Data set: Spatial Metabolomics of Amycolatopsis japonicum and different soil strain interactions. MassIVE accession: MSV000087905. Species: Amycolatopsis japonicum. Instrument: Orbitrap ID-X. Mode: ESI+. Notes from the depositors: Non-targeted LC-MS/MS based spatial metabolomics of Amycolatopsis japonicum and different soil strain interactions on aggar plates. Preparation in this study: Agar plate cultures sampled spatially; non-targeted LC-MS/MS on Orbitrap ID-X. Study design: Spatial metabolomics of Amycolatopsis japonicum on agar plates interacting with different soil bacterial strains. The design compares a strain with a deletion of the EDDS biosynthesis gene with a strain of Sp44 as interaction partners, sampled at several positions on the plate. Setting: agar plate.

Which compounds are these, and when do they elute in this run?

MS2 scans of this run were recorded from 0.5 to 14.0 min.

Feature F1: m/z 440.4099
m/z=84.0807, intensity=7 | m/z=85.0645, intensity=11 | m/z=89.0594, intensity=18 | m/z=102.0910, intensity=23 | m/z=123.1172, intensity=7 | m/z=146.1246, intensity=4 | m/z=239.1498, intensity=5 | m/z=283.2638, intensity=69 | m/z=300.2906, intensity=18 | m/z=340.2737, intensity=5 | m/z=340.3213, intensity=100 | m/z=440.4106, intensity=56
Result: Likely formula C27H53NO3 ([M+H]+, ion C27H54NO3+). Class: Fatty Acyls. (p = 0.96). RT 9.95 min.
Peak assignments: m/z 440.4106 C27H54NO3+ precursor | m/z 340.3213 C21H42NO2+ | m/z 283.2638 C18H35O2+ | m/z 123.1172 C9H15+ | m/z 102.0910 C5H12NO+ | m/z 85.0645 C5H9O+ | m/z 84.0807 C5H10N+
Chance of each structure for C27H53NO3 [M+H]+: CCCCCCCCCCCCCCCC(=O)OCCN1C(C)(C)CC(O)CC1(C)C (in silico), p=0.20 | other, p=0.80

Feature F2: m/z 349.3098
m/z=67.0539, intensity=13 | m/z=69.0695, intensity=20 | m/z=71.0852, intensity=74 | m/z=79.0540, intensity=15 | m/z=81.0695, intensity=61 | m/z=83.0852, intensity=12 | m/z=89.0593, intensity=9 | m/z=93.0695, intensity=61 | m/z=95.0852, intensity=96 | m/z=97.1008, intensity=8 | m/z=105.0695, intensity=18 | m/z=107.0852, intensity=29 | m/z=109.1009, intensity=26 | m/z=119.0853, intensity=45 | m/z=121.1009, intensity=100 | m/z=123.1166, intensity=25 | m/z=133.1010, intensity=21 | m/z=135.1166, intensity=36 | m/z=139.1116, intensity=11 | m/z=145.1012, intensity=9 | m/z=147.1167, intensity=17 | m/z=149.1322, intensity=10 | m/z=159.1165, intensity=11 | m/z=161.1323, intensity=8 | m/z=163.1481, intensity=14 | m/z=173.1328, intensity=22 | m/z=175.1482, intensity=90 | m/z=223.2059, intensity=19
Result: Composition C23H41O2+; not identified further. (p = 1.00). RT 10.59 min.
Peak assignments: m/z 223.2059 C15H27O+ | m/z 175.1482 C13H19+ | m/z 173.1328 C13H17+ | m/z 163.1481 C12H19+ | m/z 161.1323 C12H17+ | m/z 159.1165 C12H15+ | m/z 149.1322 C11H17+ | m/z 147.1167 C11H15+ | m/z 145.1012 C11H13+ | m/z 139.1116 C9H15O+ | m/z 135.1166 C10H15+ | m/z 133.1010 C10H13+ | m/z 123.1166 C9H15+ | m/z 121.1009 C9H13+ | m/z 119.0853 C9H11+ | m/z 109.1009 C8H13+ | m/z 107.0852 C8H11+ | m/z 105.0695 C8H9+ | m/z 97.1008 C7H13+ | m/z 95.0852 C7H11+ | m/z 93.0695 C7H9+ | m/z 83.0852 C6H11+ | m/z 81.0695 C6H9+ | m/z 79.0540 C6H7+ | m/z 71.0852 C5H11+ | m/z 69.0695 C5H9+ | m/z 67.0539 C5H7+

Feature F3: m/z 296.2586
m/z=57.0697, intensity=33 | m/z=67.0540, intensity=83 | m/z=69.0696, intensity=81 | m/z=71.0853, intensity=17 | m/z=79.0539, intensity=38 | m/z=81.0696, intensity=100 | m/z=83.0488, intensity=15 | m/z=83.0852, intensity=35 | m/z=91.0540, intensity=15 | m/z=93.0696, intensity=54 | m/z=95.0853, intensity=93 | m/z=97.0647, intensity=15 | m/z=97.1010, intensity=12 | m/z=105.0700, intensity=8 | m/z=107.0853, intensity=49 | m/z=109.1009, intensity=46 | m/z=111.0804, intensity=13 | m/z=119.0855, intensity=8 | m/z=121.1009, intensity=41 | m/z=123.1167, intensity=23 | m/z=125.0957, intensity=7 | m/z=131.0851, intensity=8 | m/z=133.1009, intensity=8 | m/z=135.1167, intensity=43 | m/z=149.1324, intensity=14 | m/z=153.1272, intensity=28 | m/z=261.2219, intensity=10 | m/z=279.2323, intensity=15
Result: Composition C18H34NO2+; not identified further. (p = 1.00). RT 10.02 min.
Peak assignments: m/z 279.2323 C18H31O2+ | m/z 261.2219 C18H29O+ | m/z 153.1272 C10H17O+ | m/z 149.1324 C11H17+ | m/z 135.1167 C10H15+ | m/z 133.1009 C10H13+ | m/z 131.0851 C10H11+ | m/z 125.0957 C8H13O+ | m/z 123.1167 C9H15+ | m/z 121.1009 C9H13+ | m/z 119.0855 C9H11+ | m/z 111.0804 C7H11O+ | m/z 109.1009 C8H13+ | m/z 107.0853 C8H11+ | m/z 105.0700 C8H9+ | m/z 97.1010 C7H13+ | m/z 97.0647 C6H9O+ | m/z 95.0853 C7H11+ | m/z 93.0696 C7H9+ | m/z 91.0540 C7H7+ | m/z 83.0852 C6H11+ | m/z 83.0488 C5H7O+ | m/z 81.0696 C6H9+ | m/z 79.0539 C6H7+ | m/z 71.0853 C5H11+ | m/z 69.0696 C5H9+ | m/z 67.0540 C5H7+ | m/z 57.0697 C4H9+

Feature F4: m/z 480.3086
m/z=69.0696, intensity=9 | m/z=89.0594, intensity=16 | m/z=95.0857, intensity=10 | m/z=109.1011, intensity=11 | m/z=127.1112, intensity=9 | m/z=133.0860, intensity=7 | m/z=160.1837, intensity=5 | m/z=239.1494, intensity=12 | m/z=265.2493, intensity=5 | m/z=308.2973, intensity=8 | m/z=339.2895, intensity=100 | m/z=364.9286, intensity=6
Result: [M+H]+ of LPE 18:1, C23H46NO7P (rule-based lipid annotation). The chain is known only by its carbons and double bonds. RT 10.38 min.
Peak assignments: m/z 339.2895 C21H39O3+ | m/z 133.0860 C6H13O3+ | m/z 127.1112 C8H15O+ | m/z 109.1011 C8H13+ | m/z 95.0857 C7H11+ | m/z 89.0594 C4H9O2+ | m/z 69.0696 C5H9+

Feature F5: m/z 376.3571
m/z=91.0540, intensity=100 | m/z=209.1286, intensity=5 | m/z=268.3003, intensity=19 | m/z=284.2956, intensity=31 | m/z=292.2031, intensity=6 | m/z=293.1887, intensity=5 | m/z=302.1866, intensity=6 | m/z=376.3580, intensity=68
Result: Composition C25H46NO+; not identified further. Class: Benzene and substituted derivatives. (p = 1.00). RT 9.33 min.
Peak assignments: m/z 376.3580 C25H46NO+ precursor | m/z 268.3003 C18H38N+ | m/z 91.0540 C7H7+
Chance of each structure for C25H46NO [M]+: benzyl-(2-hydroxyhexadecyl)-dimethylazanium, CCCCCCCCCCCCCCC(O)C[N+](C)(C)Cc1ccccc1, p=0.12 | C[N+](C)(CCCCCCCCCCCCCCCCO)Cc1ccccc1 (in silico), p=0.09 | other, p=0.79

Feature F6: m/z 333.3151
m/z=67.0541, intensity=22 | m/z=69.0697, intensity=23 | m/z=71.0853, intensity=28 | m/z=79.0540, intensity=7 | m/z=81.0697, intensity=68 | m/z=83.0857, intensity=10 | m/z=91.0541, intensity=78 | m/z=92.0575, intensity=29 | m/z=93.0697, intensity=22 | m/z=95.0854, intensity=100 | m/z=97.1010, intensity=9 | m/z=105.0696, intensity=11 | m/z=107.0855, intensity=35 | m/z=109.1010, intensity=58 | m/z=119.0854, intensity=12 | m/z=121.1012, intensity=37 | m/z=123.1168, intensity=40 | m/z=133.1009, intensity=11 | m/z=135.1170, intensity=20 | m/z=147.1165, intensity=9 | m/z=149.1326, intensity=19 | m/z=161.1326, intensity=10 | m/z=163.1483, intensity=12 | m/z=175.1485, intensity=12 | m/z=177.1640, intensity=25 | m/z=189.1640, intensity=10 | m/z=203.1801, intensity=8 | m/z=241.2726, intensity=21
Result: Composition C23H41O+; not identified further. (p = 0.99). RT 10.52 min.
Peak assignments: m/z 203.1801 C15H23+ | m/z 189.1640 C14H21+ | m/z 177.1640 C13H21+ | m/z 175.1485 C13H19+ | m/z 163.1483 C12H19+ | m/z 161.1326 C12H17+ | m/z 149.1326 C11H17+ | m/z 147.1165 C11H15+ | m/z 135.1170 C10H15+ | m/z 133.1009 C10H13+ | m/z 123.1168 C9H15+ | m/z 121.1012 C9H13+ | m/z 119.0854 C9H11+ | m/z 109.1010 C8H13+ | m/z 107.0855 C8H11+ | m/z 105.0696 C8H9+ | m/z 97.1010 C7H13+ | m/z 95.0854 C7H11+ | m/z 93.0697 C7H9+ | m/z 91.0541 C7H7+ | m/z 83.0857 C6H11+ | m/z 81.0697 C6H9+ | m/z 79.0540 C6H7+ | m/z 71.0853 C5H11+ | m/z 69.0697 C5H9+ | m/z 67.0541 C5H7+

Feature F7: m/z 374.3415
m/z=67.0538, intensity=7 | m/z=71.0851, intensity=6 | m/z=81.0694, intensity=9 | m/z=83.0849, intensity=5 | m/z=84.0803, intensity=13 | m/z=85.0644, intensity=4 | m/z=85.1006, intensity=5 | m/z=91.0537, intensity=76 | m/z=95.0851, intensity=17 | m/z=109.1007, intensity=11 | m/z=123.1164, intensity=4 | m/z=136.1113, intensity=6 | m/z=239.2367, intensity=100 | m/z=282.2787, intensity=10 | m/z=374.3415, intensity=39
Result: Likely formula C25H44NO ([M]+, ion C25H44NO+). Class: Benzene and substituted derivatives. (p = 0.89). RT 9.54 min.
Peak assignments: m/z 374.3415 C25H44NO+ precursor | m/z 282.2787 C18H36NO+ | m/z 239.2367 C16H31O+ | m/z 136.1113 C9H14N+ | m/z 123.1164 C9H15+ | m/z 109.1007 C8H13+ | m/z 95.0851 C7H11+ | m/z 91.0537 C7H7+ | m/z 85.1006 C6H13+ | m/z 85.0644 C5H9O+ | m/z 84.0803 C5H10N+ | m/z 83.0849 C6H11+ | m/z 81.0694 C6H9+ | m/z 71.0851 C5H11+ | m/z 67.0538 C5H7+
Chance of each structure for C25H44NO [M]+: CCCCCCCCCCCC(=O)CCCC[N+](C)(C)Cc1ccccc1 (in silico), p=0.15 | CCCCCCCCCCCCC(=O)CCC[N+](C)(C)Cc1ccccc1 (in silico), p=0.06 | other, p=0.79

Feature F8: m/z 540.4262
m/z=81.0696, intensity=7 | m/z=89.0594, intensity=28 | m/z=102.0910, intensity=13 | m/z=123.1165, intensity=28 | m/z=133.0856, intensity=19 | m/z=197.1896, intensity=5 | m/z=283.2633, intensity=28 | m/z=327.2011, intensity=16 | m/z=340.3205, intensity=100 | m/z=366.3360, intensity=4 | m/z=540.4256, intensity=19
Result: Likely formula C31H57NO6 ([M+H]+, ion C31H58NO6+). Class: Fatty Acyls. (p = 0.93). RT 10.04 min.
Peak assignments: m/z 540.4256 C31H58NO6+ precursor | m/z 366.3360 C23H44NO2+ | m/z 340.3205 C21H42NO2+ | m/z 283.2633 C18H35O2+ | m/z 197.1896 C13H25O+ | m/z 123.1165 C9H15+ | m/z 102.0910 C5H12NO+ | m/z 81.0696 C6H9+
Chance of each structure for C31H57NO6 [M+H]+: CCCCCCCCCCCCCCCC(=O)OCCN1C(C)(C)CC(OC(=O)CCC(=O)O)CC1(C)C (in silico), p=0.23 | other, p=0.77

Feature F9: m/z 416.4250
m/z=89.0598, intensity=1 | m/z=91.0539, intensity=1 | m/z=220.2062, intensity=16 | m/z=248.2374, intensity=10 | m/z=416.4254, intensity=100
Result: Likely formula C29H54N ([M]+, ion C29H54N+). Class: Pyridines and derivatives. (p = 0.96). RT 10.45 min.
Peak assignments: m/z 416.4254 C29H54N+ precursor | m/z 248.2374 C17H30N+ | m/z 220.2062 C15H26N+ | m/z 91.0539 C7H7+
Chance of each structure for C29H54N [M]+: 4-decyl-1-tetradecylpyridin-1-ium, CCCCCCCCCCCCCC[n+]1ccc(CCCCCCCCCC)cc1, p=0.21 | 3-decyl-1-tetradecylpyridin-1-ium, CCCCCCCCCCCCCC[n+]1cccc(CCCCCCCCCC)c1, p=0.14 | 1,4-didodecylpyridin-1-ium, CCCCCCCCCCCCc1cc[n+](CCCCCCCCCCCC)cc1, p=0.05 | 3,4-dipentyl-1-tetradecylpyridin-1-ium, CCCCCCCCCCCCCC[n+]1ccc(CCCCC)c(CCCCC)c1, p=0.05 | 3,5-dipentyl-1-tetradecylpyridin-1-ium, CCCCCCCCCCCCCC[n+]1cc(CCCCC)cc(CCCCC)c1, p=0.04 | other, p=0.51

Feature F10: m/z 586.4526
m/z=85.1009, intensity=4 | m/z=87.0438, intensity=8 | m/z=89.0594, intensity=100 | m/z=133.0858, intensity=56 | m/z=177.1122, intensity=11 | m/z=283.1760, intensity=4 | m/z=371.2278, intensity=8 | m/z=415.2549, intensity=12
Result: Level 3: related to the [M+NH4]+ ion of Polidocanol, CCCCCCCCCCCCOCCOCCOCCOCCOCCOCCOCCOCCOCCO, with -CH2 (-14.0157 Da). Ion C29H64NO10+, neutral C29H60O10. Likely change: one CH2 fewer (demethylated form or lower homolog). The link is tentative. RT 10.60 min.
Peak assignments: m/z 371.2278 C16H35O9+ | m/z 177.1122 C8H17O4+ | m/z 133.0858 C6H13O3+ | m/z 89.0594 C4H9O2+ | m/z 87.0438 C4H7O2+ | m/z 85.1009 C6H13+

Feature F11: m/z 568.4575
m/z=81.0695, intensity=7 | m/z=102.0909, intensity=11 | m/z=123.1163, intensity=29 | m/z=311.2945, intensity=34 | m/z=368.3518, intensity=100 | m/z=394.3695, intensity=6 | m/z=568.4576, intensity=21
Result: Composition C33H62NO6+; not identified further. Class: Fatty Acyls. (p = 0.99). RT 10.34 min.
Peak assignments: m/z 568.4576 C33H62NO6+ precursor | m/z 368.3518 C23H46NO2+ | m/z 311.2945 C20H39O2+ | m/z 123.1163 C9H15+ | m/z 102.0909 C5H12NO+ | m/z 81.0695 C6H9+

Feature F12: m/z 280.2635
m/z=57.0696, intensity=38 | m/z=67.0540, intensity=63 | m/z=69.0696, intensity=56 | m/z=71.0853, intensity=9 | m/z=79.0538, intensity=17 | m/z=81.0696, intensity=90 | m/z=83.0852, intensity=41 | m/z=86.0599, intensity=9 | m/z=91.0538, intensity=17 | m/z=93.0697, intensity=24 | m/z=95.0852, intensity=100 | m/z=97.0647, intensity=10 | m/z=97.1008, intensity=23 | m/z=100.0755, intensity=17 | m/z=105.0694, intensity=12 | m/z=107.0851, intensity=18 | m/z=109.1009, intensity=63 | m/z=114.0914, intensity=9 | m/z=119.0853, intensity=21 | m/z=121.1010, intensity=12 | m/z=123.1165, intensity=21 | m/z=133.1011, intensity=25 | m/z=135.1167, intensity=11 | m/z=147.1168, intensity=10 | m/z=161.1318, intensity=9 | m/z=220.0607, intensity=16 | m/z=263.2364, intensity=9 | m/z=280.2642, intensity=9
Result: Composition C18H34NO+; not identified further. Class: Fatty Acyls. (p = 1.00). RT 10.41 min.
Peak assignments: m/z 280.2642 C18H34NO+ precursor | m/z 263.2364 C18H31O+ | m/z 147.1168 C11H15+ | m/z 135.1167 C10H15+ | m/z 133.1011 C10H13+ | m/z 123.1165 C9H15+ | m/z 121.1010 C9H13+ | m/z 119.0853 C9H11+ | m/z 114.0914 C6H12NO+ | m/z 109.1009 C8H13+ | m/z 107.0851 C8H11+ | m/z 105.0694 C8H9+ | m/z 100.0755 C5H10NO+ | m/z 97.1008 C7H13+ | m/z 97.0647 C6H9O+ | m/z 95.0852 C7H11+ | m/z 93.0697 C7H9+ | m/z 91.0538 C7H7+ | m/z 86.0599 C4H8NO+ | m/z 83.0852 C6H11+ | m/z 81.0696 C6H9+ | m/z 79.0538 C6H7+ | m/z 71.0853 C5H11+ | m/z 69.0696 C5H9+ | m/z 67.0540 C5H7+ | m/z 57.0696 C4H9+

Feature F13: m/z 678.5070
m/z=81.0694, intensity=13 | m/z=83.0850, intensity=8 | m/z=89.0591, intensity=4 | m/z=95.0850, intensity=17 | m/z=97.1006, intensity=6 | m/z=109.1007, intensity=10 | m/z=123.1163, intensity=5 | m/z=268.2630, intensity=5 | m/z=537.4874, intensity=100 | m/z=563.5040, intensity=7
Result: Fragments are those of a phosphatidylethanolamine. Mass fits PE 31:0, C36H72NO8P, as [M+H]+. RT 10.55 min.
Peak assignments: m/z 537.4874 C34H65O4+ | m/z 268.2630 C17H34NO+ | m/z 123.1163 C9H15+ | m/z 109.1007 C8H13+ | m/z 97.1006 C7H13+ | m/z 95.0850 C7H11+ | m/z 83.0850 C6H11+ | m/z 81.0694 C6H9+

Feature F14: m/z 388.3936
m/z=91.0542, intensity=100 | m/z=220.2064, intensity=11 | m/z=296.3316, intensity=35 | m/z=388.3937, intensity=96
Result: Composition C27H50N+; not identified further. Class: Benzene and substituted derivatives. (p = 1.00). RT 10.29 min.
Peak assignments: m/z 388.3937 C27H50N+ precursor | m/z 296.3316 C20H42N+ | m/z 220.2064 C15H26N+ | m/z 91.0542 C7H7+

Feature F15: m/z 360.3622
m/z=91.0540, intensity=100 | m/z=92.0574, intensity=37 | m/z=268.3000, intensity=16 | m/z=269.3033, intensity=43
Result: [M]+ of C25H46N: Cetalkonium, CCCCCCCCCCCCCCCC[N+](C)(C)Cc1ccccc1, or an isomer much like it. Class: Benzene and substituted derivatives. (p = 0.92). RT 10.04 min.
Peak assignments: m/z 268.3000 C18H38N+ | m/z 91.0540 C7H7+
Chance of each structure for C25H46N [M]+: Cetalkonium, CCCCCCCCCCCCCCCC[N+](C)(C)Cc1ccccc1, p=0.92 | other, p=0.08

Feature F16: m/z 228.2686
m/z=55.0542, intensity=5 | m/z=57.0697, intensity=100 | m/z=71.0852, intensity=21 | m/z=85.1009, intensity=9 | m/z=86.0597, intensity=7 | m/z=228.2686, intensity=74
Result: Composition C15H34N+; not identified further. Class: Organonitrogen compounds. (p = 1.00). RT 9.26 min.
Peak assignments: m/z 228.2686 C15H34N+ precursor | m/z 85.1009 C6H13+ | m/z 71.0852 C5H11+ | m/z 57.0697 C4H9+ | m/z 55.0542 C4H7+

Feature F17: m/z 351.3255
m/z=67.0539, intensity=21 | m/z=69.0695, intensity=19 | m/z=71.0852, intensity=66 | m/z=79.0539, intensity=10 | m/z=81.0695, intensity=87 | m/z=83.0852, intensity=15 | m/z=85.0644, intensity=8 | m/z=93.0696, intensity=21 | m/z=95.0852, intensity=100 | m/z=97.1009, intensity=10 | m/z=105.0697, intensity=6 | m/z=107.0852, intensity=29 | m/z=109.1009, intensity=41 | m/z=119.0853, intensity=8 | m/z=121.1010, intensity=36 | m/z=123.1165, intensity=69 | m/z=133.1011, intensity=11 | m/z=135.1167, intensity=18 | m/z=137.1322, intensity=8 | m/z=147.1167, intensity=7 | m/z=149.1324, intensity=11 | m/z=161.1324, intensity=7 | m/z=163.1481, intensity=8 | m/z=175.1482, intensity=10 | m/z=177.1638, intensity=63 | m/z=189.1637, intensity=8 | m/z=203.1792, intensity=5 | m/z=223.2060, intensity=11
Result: Composition C23H43O2+; not identified further. (p = 0.98). RT 10.51 min.
Peak assignments: m/z 223.2060 C15H27O+ | m/z 189.1637 C14H21+ | m/z 177.1638 C13H21+ | m/z 175.1482 C13H19+ | m/z 163.1481 C12H19+ | m/z 161.1324 C12H17+ | m/z 149.1324 C11H17+ | m/z 147.1167 C11H15+ | m/z 137.1322 C10H17+ | m/z 135.1167 C10H15+ | m/z 133.1011 C10H13+ | m/z 123.1165 C9H15+ | m/z 121.1010 C9H13+ | m/z 119.0853 C9H11+ | m/z 109.1009 C8H13+ | m/z 107.0852 C8H11+ | m/z 105.0697 C8H9+ | m/z 97.1009 C7H13+ | m/z 95.0852 C7H11+ | m/z 93.0696 C7H9+ | m/z 85.0644 C5H9O+ | m/z 83.0852 C6H11+ | m/z 81.0695 C6H9+ | m/z 79.0539 C6H7+ | m/z 71.0852 C5H11+ | m/z 69.0695 C5H9+ | m/z 67.0539 C5H7+

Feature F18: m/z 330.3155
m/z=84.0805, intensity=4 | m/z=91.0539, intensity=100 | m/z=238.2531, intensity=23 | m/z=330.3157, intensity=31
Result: Composition C23H40N+; not identified further. (p = 1.00). RT 9.54 min.
Peak assignments: m/z 330.3157 C23H40N+ precursor | m/z 238.2531 C16H32N+ | m/z 91.0539 C7H7+ | m/z 84.0805 C5H10N+
